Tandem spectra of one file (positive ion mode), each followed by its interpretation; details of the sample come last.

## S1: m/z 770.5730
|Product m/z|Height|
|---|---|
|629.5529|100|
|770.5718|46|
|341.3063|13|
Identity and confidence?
C43H81NO8P+; most likely C43H80NO8P as [M+H]+. No structure assigned. Class: Glycerophospholipids. It comes off at 7.4 min.
Annotated peaks: 629.5529 C41H73O4+; 770.5718 precursor

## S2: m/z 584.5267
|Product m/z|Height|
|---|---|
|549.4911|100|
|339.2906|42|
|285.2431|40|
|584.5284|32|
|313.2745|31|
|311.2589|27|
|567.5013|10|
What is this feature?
Fragments are those of a diacylglycerol. Mass fits DG 32:1, C35H66O5, as [M+NH4]+. It comes off at 7.5 min.
Annotated peaks: 285.2431 C17H33O3+; 311.2589 C19H35O3+; 313.2745 C19H37O3+; 339.2906 C21H39O3+; 549.4911 C35H65O4+ loss of H2O + NH3; 567.5013 C35H67O5+ loss of NH3; 584.5284 precursor

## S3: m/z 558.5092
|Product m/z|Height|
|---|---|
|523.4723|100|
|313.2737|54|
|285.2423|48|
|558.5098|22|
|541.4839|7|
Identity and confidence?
diacylglycerol; DG 14:0_16:0; C33H64O5; [M+NH4]+. It comes off at 7.4 min.
Annotated peaks: 285.2423 C17H33O3+; 313.2737 C19H37O3+; 523.4723 C33H63O4+ loss of H2O + NH3; 541.4839 C33H65O5+ loss of NH3; 558.5098 precursor

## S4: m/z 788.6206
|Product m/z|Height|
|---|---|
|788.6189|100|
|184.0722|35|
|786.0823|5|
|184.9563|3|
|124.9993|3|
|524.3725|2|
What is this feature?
PC 36:1, C44H86NO8P, [M+H]+; phosphatidylcholine by its class-specific fragments. It comes off at 7.3 min.
Annotated peaks: 124.9993 C2H6O4P+; 184.0722 C5H15NO4P+; 524.3725 C26H55NO7P+; 788.6189 precursor

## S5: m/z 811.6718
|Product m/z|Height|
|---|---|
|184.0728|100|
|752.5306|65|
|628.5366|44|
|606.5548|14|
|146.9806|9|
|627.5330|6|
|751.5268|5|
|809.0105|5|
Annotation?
Lipid SM 42:3;O2 (C47H91N2O6P, [M+H]+); chains and positions are not fixed. It comes off at 7.4 min.
Annotated peaks: 184.0728 C5H15NO4P+; 606.5548 C35H77NO4P+

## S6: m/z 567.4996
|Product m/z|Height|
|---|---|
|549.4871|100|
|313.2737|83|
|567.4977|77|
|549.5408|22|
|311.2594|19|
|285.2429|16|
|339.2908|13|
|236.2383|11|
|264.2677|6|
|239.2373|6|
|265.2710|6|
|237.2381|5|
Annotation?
C35H67O5+; most likely C35H66O5 as [M+H]+. No structure assigned. Class: Glycerolipids. It comes off at 7.5 min.
Annotated peaks: 239.2373 C16H31O+; 285.2429 C17H33O3+; 311.2594 C19H35O3+; 313.2737 C19H37O3+; 339.2908 C21H39O3+; 549.4871 C35H65O4+ loss of H2O; 567.4977 precursor

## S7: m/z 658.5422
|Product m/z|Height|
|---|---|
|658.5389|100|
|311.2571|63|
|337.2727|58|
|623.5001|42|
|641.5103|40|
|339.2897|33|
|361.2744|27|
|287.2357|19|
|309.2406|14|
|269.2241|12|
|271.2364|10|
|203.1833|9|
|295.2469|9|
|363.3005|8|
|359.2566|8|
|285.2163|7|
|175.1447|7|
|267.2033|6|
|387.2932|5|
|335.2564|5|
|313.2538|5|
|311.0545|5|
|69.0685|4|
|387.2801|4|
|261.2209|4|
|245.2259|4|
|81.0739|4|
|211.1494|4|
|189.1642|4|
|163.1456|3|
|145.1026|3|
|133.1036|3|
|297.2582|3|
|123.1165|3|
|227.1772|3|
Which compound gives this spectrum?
diacylglycerol; DG 38:6; C41H68O5; [M+NH4]+. Only the total of carbons and double bonds is known. It comes off at 7.3 min.
Annotated peaks: 69.0685 C5H9+; 123.1165 C9H15+; 189.1642 C14H21+; 211.1494 C16H19+; 227.1772 C17H23+; 245.2259 C18H29+; 261.2209 C18H29O+; 269.2241 C20H29+; 287.2357 C20H31O+; 297.2582 C22H33+; 309.2406 C19H33O3+; 311.2571 C19H35O3+; 313.2538 C22H33O+; 335.2564 C21H35O3+; 337.2727 C21H37O3+; 339.2897 C21H39O3+; 359.2566 C23H35O3+; 361.2744 C23H37O3+; 623.5001 C41H67O4+ loss of H2O + NH3; 641.5103 C41H69O5+ loss of NH3; 658.5389 precursor

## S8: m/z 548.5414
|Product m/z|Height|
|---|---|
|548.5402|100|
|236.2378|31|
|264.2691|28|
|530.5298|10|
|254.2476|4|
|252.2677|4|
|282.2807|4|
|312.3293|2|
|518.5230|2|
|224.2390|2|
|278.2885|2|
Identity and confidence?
Cer 36:1;O2, C36H71NO3, [M+H-H2O]+; ceramide by its class-specific fragments. It comes off at 7.5 min.
Annotated peaks: 236.2378 C16H30N+; 252.2677 C17H34N+; 254.2476 C16H32NO+; 264.2691 C18H34N+; 282.2807 C18H36NO+; 518.5230 C35H68NO+ loss of CH2O; 530.5298 C36H68NO+ loss of H2O; 548.5402 precursor

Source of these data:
Method: QTOF positive mode
Run type: pooled QC
Dataset: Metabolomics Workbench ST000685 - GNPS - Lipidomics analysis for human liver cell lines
